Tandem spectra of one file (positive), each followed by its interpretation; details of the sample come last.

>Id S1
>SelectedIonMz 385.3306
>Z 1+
  55.0551 70 (C4H7+)
  57.0344 25 (C3H5O+)
  57.0707 56 (C4H9+)
  67.0550 23 (C5H7+)
  69.0706 86 (C5H9+)
  71.0497 4 (C4H7O+)
  71.0862 35 (C5H11+)
  79.0550 11 (C6H7+)
  81.0704 37 (C6H9+)
  83.0497 5 (C5H7O+)
  83.0861 60 (C6H11+)
  85.0654 4 (C5H9O+)
  85.1017 23 (C6H13+)
  93.0703 20 (C7H9+)
  95.0860 32 (C7H11+)
  97.0654 12 (C6H9O+)
  97.1016 41 (C7H13+)
  107.0857 15 (C8H11+)
  109.1014 17 (C8H13+)
  111.0809 9 (C7H11O+)
  111.1170 10 (C8H15+)
  115.0756 4 (C6H11O2+)
  121.1013 18 (C9H13+)
  123.1168 6 (C9H15+)
  125.0963 9 (C8H13O+)
  135.1167 15 (C10H15+)
  139.1115 8 (C9H15O+)
  149.1324 12 (C11H17+)
  153.1274 9 (C10H17O+)
  163.1482 8 (C12H19+)
  167.1430 6 (C11H19O+)
  181.1583 5 (C12H21O+)
  275.2732 9 (C20H35+ loss of C3H10O4)
  293.2829 19
  367.3202 18 (C23H43O3+ loss of H2O)
  385.3308 100 (C23H45O4+ precursor)
Result: C23H45O4+; most likely C23H44O4 as [M+H]+. No structure assigned. Estimated probability 0.95. Energy setting: 27.5.

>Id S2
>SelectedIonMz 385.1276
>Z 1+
  83.0133 2
  137.0232 11 (C7H5O3+)
  151.0388 2
  179.0337 3
  197.0442 3
  329.0649 100 (C17H13O7+ loss of C4H8)
  330.0685 4
  367.1172 2
  385.1279 6 (C21H21O7+ precursor)
Result: Best ion formula, uncertain: C21H21O7+. Estimated probability 0.83. Energy setting: 27.5.

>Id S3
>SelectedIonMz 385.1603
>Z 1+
  69.0341 3
  70.0658 5 (C4H8N+)
  72.0814 4
  85.0290 10 (C4H5O2+)
  86.0970 6 (C5H12N+)
  91.0546 2
  97.0288 4
  107.0491 2
  118.0653 31 (C8H8N+)
  130.0652 21 (C9H8N+)
  132.0806 7 (C9H10N+)
  137.0595 2
  139.0388 9 (C7H7O3+)
  144.0806 6 (C10H10N+)
  146.0601 18 (C9H8NO+)
  160.0757 30 (C10H10NO+)
  167.0703 8 (C9H11O3+)
  170.0599 10 (C11H8NO+)
  188.0705 30 (C11H10NO2+ loss of C6H15NO6)
  201.0542 6 (C12H9O3+ loss of C5H16N2O5)
  205.0498 2
  206.0811 100 (C11H12NO3+ loss of C6H13NO5)
  207.0844 2
  223.0592 4
Result: C17H25N2O8+; most likely C17H21NO8 as [M+NH4]+. No structure assigned. Estimated probability 0.96. Energy setting: 27.5.
Chance of each structure for C17H21NO8 [M+NH4]+: O=C(O)C(Cc1c[nH]c2ccccc12)OC1OC(CO)C(O)C(O)C1O (in silico) (0.12); other (0.88)

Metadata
Organism listed for the study: Cyperus rotundus
Instrument: Q Exactive
Title: Reference metabolome of Cyperus rotundus, several tissues, redundant spectra removed
